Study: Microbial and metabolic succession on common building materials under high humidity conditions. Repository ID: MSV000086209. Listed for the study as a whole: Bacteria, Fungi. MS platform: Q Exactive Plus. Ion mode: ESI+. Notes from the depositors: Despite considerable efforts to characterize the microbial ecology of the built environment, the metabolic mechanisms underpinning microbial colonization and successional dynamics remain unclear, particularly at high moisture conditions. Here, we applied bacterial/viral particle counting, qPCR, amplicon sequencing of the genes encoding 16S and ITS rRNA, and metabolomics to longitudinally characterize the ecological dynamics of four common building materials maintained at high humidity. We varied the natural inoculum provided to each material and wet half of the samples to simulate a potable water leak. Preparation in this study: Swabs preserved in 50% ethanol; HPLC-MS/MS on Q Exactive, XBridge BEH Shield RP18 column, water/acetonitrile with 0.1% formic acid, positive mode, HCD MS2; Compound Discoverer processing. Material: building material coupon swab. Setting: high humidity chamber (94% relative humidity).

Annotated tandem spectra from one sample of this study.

dict(title=1, rt_s=70, precursor_mz=303.1172, charge_state="1+", ions=[(74.061, 1000, "C3H8NO+"), (111.117, 254, "C8H15+"), (69.070, 174, "C5H9+"), (56.050, 139, "C3H6N+"), (257.158, 119), (84.045, 98, "C4H6NO+"), (181.035, 91, "C5H9O7+"), (256.930, 80), (202.071, 79, "C8H12NO5+"), (104.107, 73, "C5H14NO+"), (274.941, 69), (262.878, 40), (147.050, 39), (105.110, 38), (252.891, 33), (112.051, 33), (239.150, 32), (175.119, 32)])
Best ion formula, uncertain: C12H19N2O7+.

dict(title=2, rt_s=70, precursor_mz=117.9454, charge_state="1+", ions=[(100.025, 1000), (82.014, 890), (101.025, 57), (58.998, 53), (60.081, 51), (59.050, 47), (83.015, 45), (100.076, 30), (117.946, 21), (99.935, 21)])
No confident match or formula.

dict(title=3, rt_s=79, precursor_mz=210.1116, charge_state="1+", ions=[(210.112, 1000, "C11H16NO3+ precursor"), (124.075, 657, "C7H10NO+ (C4H6O2 lost)"), (87.044, 387, "C4H7O2+"), (106.065, 99, "C7H8N+"), (192.086, 53), (116.070, 53, "C5H10NO2+ (C6H6O lost)"), (96.044, 41, "C5H6NO+"), (70.065, 34, "C4H8N+"), (72.081, 30, "C4H10N+"), (125.079, 18), (84.081, 18)])
Ion formula C11H16NO3+; adduct and structure open.

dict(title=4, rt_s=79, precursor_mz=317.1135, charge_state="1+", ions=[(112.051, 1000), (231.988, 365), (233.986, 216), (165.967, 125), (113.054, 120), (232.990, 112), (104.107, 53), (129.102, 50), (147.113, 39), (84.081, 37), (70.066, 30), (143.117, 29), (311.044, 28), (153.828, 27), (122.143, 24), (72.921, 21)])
Unknown.

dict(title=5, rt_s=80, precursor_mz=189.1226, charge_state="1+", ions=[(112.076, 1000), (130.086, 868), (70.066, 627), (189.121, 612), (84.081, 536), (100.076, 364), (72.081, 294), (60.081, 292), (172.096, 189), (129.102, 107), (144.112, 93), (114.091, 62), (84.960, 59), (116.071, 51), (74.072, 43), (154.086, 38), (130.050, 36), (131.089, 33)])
No confident match or formula.

dict(title=6, rt_s=81, precursor_mz=356.2167, charge_state="1+", ions=[(285.144, 1000, "C13H21N2O5+ (C4H9N lost)"), (72.081, 811, "C4H10N+"), (200.091, 436, "C9H14NO4+"), (286.146, 121), (132.029, 107, "C4H6NO4+"), (211.144, 100, "C11H19N2O2+"), (356.216, 56, "C17H30N3O5+ precursor"), (201.095, 29), (112.051, 28), (89.024, 26)])
Ion formula C17H30N3O5+; adduct and structure open. This ion alone may not settle the call.

dict(title=7, rt_s=81, precursor_mz=373.2427, charge_state="1+", ions=[(285.143, 1000, "C13H21N2O5+ (C4H12N2 lost)"), (72.081, 669, "C4H10N+"), (356.216, 335, "C17H30N3O5+ (NH3 lost)"), (200.091, 213, "C9H14NO4+"), (286.147, 108), (302.170, 92, "C13H24N3O5+ (C4H9N lost)"), (373.242, 72, "C17H33N4O5+ precursor"), (211.143, 59, "C11H19N2O2+"), (132.029, 59, "C4H6NO4+"), (146.165, 57, "C7H20N3+"), (357.219, 48), (112.112, 37), (129.138, 34), (198.123, 21)])
Likely formula C17H32N4O5 ([M+H]+, ion C17H33N4O5+).
Structure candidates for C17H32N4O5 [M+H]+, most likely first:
- 0.19 Kojistatin A, CCC(C)C(NC(=O)C1OC1C(=O)O)C(=O)NCCCCNCCCN
- 0.10 CC(C)CC(NC(=O)C1OC1C(=O)O)C(=O)N(CCCN)CCCCN
- 0.06 CCC(C)C(NC(=O)C1OC1C(=O)O)C(=O)NCCCNCCCCN (in silico)
- 0.65 not listed

dict(title=8, rt_s=83, precursor_mz=226.1065, charge_state="1+", ions=[(226.107, 1000, "C11H16NO4+ precursor"), (140.070, 284, "C7H10NO2+ (C4H6O2 lost)"), (87.044, 165, "C4H7O2+"), (96.045, 155, "C5H6NO+"), (84.081, 147, "C5H10N+"), (102.055, 102, "C4H8NO2+"), (180.101, 74, "C10H14NO2+ (CH2O2 lost)"), (112.050, 49), (136.022, 48), (124.039, 48, "C6H6NO2+"), (85.065, 38, "C5H9O+"), (130.086, 35, "C6H12NO2+ (C5H4O2 lost)"), (126.054, 27, "C6H8NO2+"), (90.017, 21), (101.060, 21, "C5H9O2+"), (56.050, 19, "C3H6N+"), (167.070, 18, "C9H11O3+ (C2H5NO lost)"), (122.060, 18, "C7H8NO+")])
Ion formula C11H16NO4+; adduct and structure open.

dict(title=9, rt_s=83, precursor_mz=223.0736, charge_state="1+", ions=[(134.027, 1000, "C4H8NO2S+ (C3H7NO2 lost)"), (88.022, 405, "C3H6NS+"), (149.023, 359), (223.074, 71, "C7H15N2O4S+ precursor"), (177.054, 40), (104.107, 37), (105.110, 33), (135.031, 28), (96.045, 25)])
Best structure, with high confidence: Cystathionine, NC(CCSCC(N)C(=O)O)C(=O)O (C7H14N2O4S, [M+H]+). Class: Carboxylic acids and derivatives.
Structure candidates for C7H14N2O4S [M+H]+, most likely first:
- 0.90 Cystathionine, NC(CCSCC(N)C(=O)O)C(=O)O
- 0.10 not listed

dict(title=10, rt_s=84, precursor_mz=244.1284, charge_state="1+", ions=[(112.051, 1000, "C4H6N3O+"), (244.129, 270, "C10H18N3O4+ precursor"), (70.066, 105, "C4H8N+"), (226.118, 59, "C10H16N3O3+ (H2O lost)"), (113.054, 57), (141.047, 54), (84.045, 44, "C4H6NO+"), (173.091, 39), (154.060, 34), (72.081, 31), (84.081, 25), (127.086, 21)])
Likely formula C10H17N3O4 ([M+H]+, ion C10H18N3O4+).

dict(title=11, rt_s=85, precursor_mz=174.0754, charge_state="1+", ions=[(116.071, 1000, "C5H10NO2+ (C2H2O2 lost)"), (70.066, 972, "C4H8N+"), (60.056, 837), (156.102, 552), (174.076, 472, "C7H12NO4+ precursor"), (158.092, 439), (130.097, 347), (72.081, 173, "C4H10N+"), (157.108, 119), (60.045, 112, "C2H6NO+"), (112.087, 99), (132.065, 94, "C5H10NO3+ (C2H2O lost)"), (114.055, 90, "C5H8NO2+ (C2H4O2 lost)"), (138.091, 70), (84.045, 67, "C4H6NO+ (C3H6O3 lost)"), (72.045, 45, "C3H6NO+"), (84.081, 40), (114.091, 38)])
Ion formula C7H12NO4+; adduct and structure open.

dict(title=12, rt_s=85, precursor_mz=152.0561, charge_state="1+", ions=[(152.057, 1000, "C5H6N5O+ precursor"), (69.034, 342), (99.044, 91), (57.034, 81), (71.050, 39), (134.060, 36), (117.055, 36), (135.030, 32, "C5H3N4O+ (NH3 lost)"), (73.029, 32), (71.013, 21), (73.065, 19), (106.992, 15), (80.050, 15), (81.034, 14), (110.035, 14, "C4H4N3O+ (CH2N2 lost)"), (128.045, 12), (78.998, 12), (111.044, 12)])
Ion formula C5H6N5O+; adduct and structure open.

dict(title=13, rt_s=87, precursor_mz=112.0504, charge_state="1+", ions=[(112.051, 1000, "C4H6N3O+ precursor"), (95.024, 129, "C4H3N2O+ (NH3 lost)"), (95.061, 48), (67.055, 34), (69.045, 28, "C3H5N2+ (HNCO lost)"), (70.066, 23), (95.086, 10), (84.045, 8), (68.050, 7), (90.024, 7), (95.050, 7), (99.957, 6), (83.050, 5)])
Likely formula C4H5N3O ([M+H]+, ion C4H6N3O+).
Structure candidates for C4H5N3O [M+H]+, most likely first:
- 0.36 Cytosine, N=c1ccnc(O)[nH]1
- 0.05 Isocytosine, Nc1nc(=O)cc[nH]1
- 0.03 4-methanimidoyl-1,3-dihydroimidazol-2-one, N=Cc1c[nH]c(=O)[nH]1
- 0.56 not listed

dict(title=14, rt_s=87, precursor_mz=168.0647, charge_state="1+", ions=[(168.065, 1000, "C8H10NO3+ precursor"), (150.055, 200, "C8H8NO2+ (H2O lost)"), (96.045, 129, "C5H6NO+ (C3H4O2 lost)"), (124.039, 117, "C6H6NO2+ (C2H4O lost)"), (152.070, 50), (107.086, 37), (151.047, 27), (123.091, 24), (95.060, 22), (93.070, 21, "C7H9+ (CHNO3 lost)"), (67.055, 21, "C5H7+"), (109.065, 11, "C7H9O+ (CHNO2 lost)"), (73.065, 11), (133.101, 11), (122.060, 10, "C7H8NO+ (CH2O2 lost)"), (81.070, 9, "C6H9+ (C2HNO3 lost)"), (104.107, 9), (150.090, 9)])
Likely formula C8H9NO3 ([M+H]+, ion C8H10NO3+).

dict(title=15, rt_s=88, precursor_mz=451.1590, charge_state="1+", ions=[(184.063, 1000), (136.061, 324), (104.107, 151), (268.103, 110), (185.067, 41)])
No annotation.

dict(title=16, rt_s=93, precursor_mz=109.0282, charge_state="1+", ions=[(81.034, 1000, "C5H5O+ (CO lost)"), (109.028, 670, "C6H5O2+ precursor"), (67.055, 192), (53.039, 139, "C4H5+ (C2O2 lost)"), (72.938, 125), (81.070, 68), (90.948, 36), (92.016, 25), (82.037, 25), (79.055, 23)])
Ion formula C6H5O2+; adduct and structure open. May be an in-source fragment.

dict(title=17, rt_s=95, precursor_mz=253.1166, charge_state="1+", ions=[(114.091, 1000, "C6H12NO+"), (253.117, 821, "C12H17N2O4+ precursor"), (158.081, 484, "C7H12NO3+ (C5H5NO lost)"), (96.045, 398, "C5H6NO+"), (136.061, 378), (98.060, 368, "C5H8NO+"), (104.107, 271), (168.065, 241, "C8H10NO3+ (C4H7NO lost)"), (225.004, 232), (87.045, 226, "C4H7O2+"), (72.081, 221, "C4H10N+"), (120.080, 204, "C8H10N+"), (70.066, 177, "C4H8N+"), (130.086, 144, "C6H12NO2+"), (118.086, 135, "C5H12NO2+"), (164.060, 130), (170.974, 107), (136.075, 105, "C8H10NO+")])
Ion formula C12H17N2O4+; adduct and structure open.

dict(title=18, rt_s=98, precursor_mz=170.0805, charge_state="1+", ions=[(152.070, 1000, "C8H10NO2+ (H2O lost)"), (69.034, 741, "C4H5O+"), (99.044, 498, "C5H7O2+ (C3H5NO lost)"), (117.055, 380, "C5H9O3+ (C3H3N lost)"), (135.065, 333), (57.034, 250, "C3H5O+"), (124.076, 233, "C7H10NO+ (CH2O2 lost)"), (153.075, 126), (170.081, 98, "C8H12NO3+ precursor"), (71.050, 88, "C4H7O+ (C4H5NO2 lost)"), (71.013, 87, "C3H3O2+ (C5H9NO lost)"), (73.029, 59, "C3H5O2+ (C5H7NO lost)"), (87.044, 31), (81.034, 30), (130.050, 26), (84.045, 23)])
Likely formula C8H11NO3 ([M+H]+, ion C8H12NO3+).

dict(title=19, rt_s=102, precursor_mz=373.2428, charge_state="1+", ions=[(373.243, 1000, "C17H33N4O5+ precursor"), (356.216, 696, "C17H30N3O5+ (NH3 lost)"), (72.081, 313, "C4H10N+"), (285.144, 302, "C13H21N2O5+ (C4H12N2 lost)"), (184.063, 200, "C11H8N2O+•"), (200.091, 178, "C9H14NO4+"), (112.112, 126, "C7H14N+"), (357.220, 98), (316.185, 92, "C14H26N3O5+ (C3H7N lost)"), (299.159, 90, "C14H23N2O5+ (C3H10N2 lost)"), (104.107, 69, "C5H14NO+"), (328.220, 62), (129.138, 61, "C7H17N2+"), (58.066, 59, "C3H8N+"), (327.237, 50, "C16H31N4O3+ (CH2O2 lost)"), (86.097, 49, "C5H12N+"), (84.081, 48, "C5H10N+"), (242.223, 42, "C13H28N3O+")])
Likely formula C17H32N4O5 ([M+H]+, ion C17H33N4O5+).
Structure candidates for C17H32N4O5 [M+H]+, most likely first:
- 0.19 Kojistatin A, CCC(C)C(NC(=O)C1OC1C(=O)O)C(=O)NCCCCNCCCN
- 0.10 CC(C)CC(NC(=O)C1OC1C(=O)O)C(=O)N(CCCN)CCCCN
- 0.06 CCC(C)C(NC(=O)C1OC1C(=O)O)C(=O)NCCCNCCCCN (in silico)
- 0.65 not listed

dict(title=20, rt_s=102, precursor_mz=515.2106, charge_state="1+", ions=[(104.107, 1000, "C5H14NO+"), (258.109, 444, "C8H21NO6P+"), (184.063, 195, "C11H8N2O+•"), (105.110, 45), (259.112, 20)])
Ion formula C16H41N2O12P2+; adduct and structure open.
Structure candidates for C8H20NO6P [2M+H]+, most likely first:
- 0.30 Glycero-3-phosphocholine, C[N+](C)(C)CCOP(=O)([O-])OCC(O)CO
- 0.70 not listed

dict(title=21, rt_s=104, precursor_mz=156.0759, charge_state="1+", ions=[(110.071, 1000, "C5H8N3+ (CH2O2 lost)"), (156.076, 245, "C6H10N3O2+ precursor"), (95.061, 75, "C5H7N2+ (CH3NO2 lost)"), (109.101, 73), (69.070, 72, "C5H9+ (CHN3O2 lost)"), (69.034, 67, "C4H5O+ (C2H5N3O lost)"), (93.070, 63), (81.070, 62), (95.086, 60), (74.097, 57), (97.065, 53), (67.055, 49, "C5H7+ (CH3N3O2 lost)"), (139.112, 39), (97.029, 36), (111.081, 35), (111.044, 34), (121.101, 33), (111.055, 31)])
Likely formula C6H9N3O2 ([M+H]+, ion C6H10N3O2+).
Structure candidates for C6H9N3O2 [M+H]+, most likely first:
- 0.46 histidine, NC(Cc1c[nH]cn1)C(=O)O
- 0.54 not listed

dict(title=22, rt_s=115, precursor_mz=180.0646, charge_state="1+", ions=[(180.065, 1000, "C9H10NO3+ precursor"), (85.029, 297, "C4H5O2+ (C5H5NO lost)"), (69.034, 130, "C4H5O+"), (127.039, 109, "C6H7O3+ (C3H3N lost)"), (89.060, 82), (97.029, 65, "C5H5O2+ (C4H5NO lost)"), (99.044, 51, "C5H7O2+ (C4H3NO lost)"), (145.049, 40), (107.070, 38), (106.992, 37), (96.045, 33, "C5H6NO+ (C4H4O2 lost)"), (162.054, 27, "C9H8NO2+ (H2O lost)"), (61.029, 26, "C2H5O2+"), (105.034, 25, "C7H5O+ (C2H5NO2 lost)"), (134.060, 24, "C8H8NO+ (CH2O2 lost)"), (109.028, 24, "C6H5O2+ (C3H5NO lost)"), (57.034, 23, "C3H5O+"), (81.034, 23, "C5H5O+ (C4H5NO2 lost)")])
Formula only (level 4): C9H9NO3, [M+H]+.

dict(title=23, rt_s=115, precursor_mz=144.1011, charge_state="1+", ions=[(144.101, 1000, "C7H14NO2+ precursor"), (85.029, 689, "C4H5O2+ (C3H9N lost)"), (69.034, 379, "C4H5O+ (C3H9NO lost)"), (97.029, 256), (99.044, 173, "C5H7O2+ (C2H7N lost)"), (81.034, 106, "C5H5O+ (C2H9NO lost)"), (109.028, 101), (127.039, 101), (84.960, 68), (61.029, 65, "C2H5O2+ (C5H9N lost)"), (71.050, 55, "C4H7O+ (C3H7NO lost)"), (98.097, 52, "C6H12N+ (CH2O2 lost)"), (98.060, 44, "C5H8NO+ (C2H6O lost)"), (98.984, 43), (57.034, 39, "C3H5O+ (C4H9NO lost)"), (81.070, 27), (84.081, 24), (100.112, 21)])
Ion formula C7H14NO2+; adduct and structure open.

dict(title=24, rt_s=117, precursor_mz=160.0597, charge_state="1+", ions=[(114.055, 1000, "C5H8NO2+ (CH2O2 lost)"), (160.060, 278, "C6H10NO4+ precursor"), (113.964, 162), (68.050, 98, "C4H6N+ (C2H4O4 lost)"), (115.058, 37), (114.091, 27), (69.034, 26), (86.097, 21)])
Likely formula C6H9NO4 ([M+H]+, ion C6H10NO4+).
Structure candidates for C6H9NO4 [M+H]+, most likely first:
- 0.35 O=C(O)C1CCC(C(=O)O)N1
- 0.07 CC1(C(=O)O)CC(C(=O)O)N1 (in silico)
- 0.58 not listed

dict(title=25, rt_s=124, precursor_mz=170.0806, charge_state="1+", ions=[(152.070, 1000, "C8H10NO2+ (H2O lost)"), (69.034, 807, "C4H5O+"), (99.044, 561, "C5H7O2+ (C3H5NO lost)"), (117.055, 439, "C5H9O3+ (C3H3N lost)"), (135.065, 406), (57.034, 256, "C3H5O+"), (124.076, 227, "C7H10NO+ (CH2O2 lost)"), (153.075, 163), (71.050, 115, "C4H7O+ (C4H5NO2 lost)"), (71.013, 90, "C3H3O2+ (C5H9NO lost)"), (170.081, 86, "C8H12NO3+ precursor"), (73.029, 61, "C3H5O2+ (C5H7NO lost)"), (107.086, 52), (93.070, 41, "C7H9+ (CH3NO3 lost)"), (69.070, 33), (87.045, 32), (81.034, 27), (61.029, 25)])
Ion formula C8H12NO3+; adduct and structure open.

dict(title=26, rt_s=125, precursor_mz=105.0545, charge_state="1+", ions=[(69.034, 1000, "C4H5O+ (2 H2O lost)"), (95.049, 374), (87.044, 298, "C4H7O2+ (H2O lost)"), (60.045, 250), (75.044, 126, "C3H7O2+ (CH2O lost)"), (57.034, 116, "C3H5O+ (CH4O2 lost)"), (77.039, 66), (88.040, 60), (59.050, 53, "C3H7O+ (CH2O2 lost)"), (56.965, 50), (70.037, 26), (61.029, 25)])
Likely formula C4H8O3 ([M+H]+, ion C4H9O3+).

dict(title=27, rt_s=126, precursor_mz=157.0125, charge_state="1+", ions=[(139.002, 1000), (111.008, 695, "C5H3O3+ (CH2O2 lost)"), (68.998, 593, "C3HO2+ (C3H4O3 lost)"), (69.070, 369), (93.070, 232), (97.065, 199), (139.111, 170), (111.080, 146), (121.101, 144), (81.070, 125), (95.086, 121), (139.075, 114), (157.013, 107, "C6H5O5+ precursor"), (79.055, 105), (83.049, 102), (110.071, 96), (97.101, 89), (55.055, 74)])
Ion formula C6H5O5+; adduct and structure open. May be an in-source fragment.

dict(title=28, rt_s=126, precursor_mz=188.0909, charge_state="1+", ions=[(142.086, 1000, "C7H12NO2+ (CH2O2 lost)"), (100.076, 871, "C5H10NO+ (C3H4O3 lost)"), (170.080, 696, "C8H12NO3+ (H2O lost)"), (72.081, 636, "C4H10N+"), (113.964, 604), (188.091, 369, "C8H14NO4+ precursor"), (170.914, 344), (146.081, 302, "C6H12NO3+ (C2H2O lost)"), (97.029, 272, "C5H5O2+ (C3H9NO2 lost)"), (84.081, 262, "C5H10N+"), (86.097, 242, "C5H12N+"), (109.101, 240), (84.045, 231, "C4H6NO+"), (146.165, 229), (69.070, 226, "C5H9+"), (112.112, 220), (124.076, 215, "C7H10NO+ (CH2O2 + H2O lost)"), (142.050, 209, "C6H8NO3+ (C2H6O lost)")])
Likely formula C8H13NO4 ([M+H]+, ion C8H14NO4+).
Structure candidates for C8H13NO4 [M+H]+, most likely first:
- 0.05 3-methyl-2-(2-oxopropanoylamino)butanoic acid, CC(=O)C(=O)NC(C(=O)O)C(C)C
- 0.04 3-hydroxy-2-(3-methylbut-2-enoylamino)propanoic acid, CC(C)=CC(=O)NC(CO)C(=O)O
- 0.03 2-(2-oxopentanoylamino)propanoic acid, CCCC(=O)C(=O)NC(C)C(=O)O
- 0.88 not listed

dict(title=29, rt_s=139, precursor_mz=232.0807, charge_state="1+", ions=[(70.066, 1000, "C4H8N+"), (85.029, 935, "C4H5O2+"), (186.076, 477, "C8H12NO4+ (CH2O2 lost)"), (116.070, 438, "C5H10NO2+"), (98.984, 422), (140.070, 358, "C7H10NO2+ (C2H4O4 lost)"), (172.060, 342, "C7H10NO4+ (C2H4O2 lost)"), (72.081, 316, "C4H10N+"), (69.034, 292, "C4H5O+"), (99.044, 251, "C5H7O2+"), (97.029, 213, "C5H5O2+"), (111.044, 189, "C6H7O2+"), (96.045, 187, "C5H6NO+"), (128.071, 183, "C6H10NO2+"), (60.081, 177, "C3H10N+"), (117.055, 155, "C5H9O3+"), (232.082, 128, "C9H14NO6+ precursor"), (57.034, 97, "C3H5O+")])
Likely formula C9H13NO6 ([M+H]+, ion C9H14NO6+).
Structure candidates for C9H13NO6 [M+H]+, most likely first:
- 0.10 O=C(O)C(O)CC(=O)N1CCCC1C(=O)O
- 0.09 O=C(O)CC(O)C(=O)N1CCCC1C(=O)O (in silico)
- 0.06 O=C(O)CC(C(=O)O)N1CCCC1C(=O)O
- 0.75 not listed
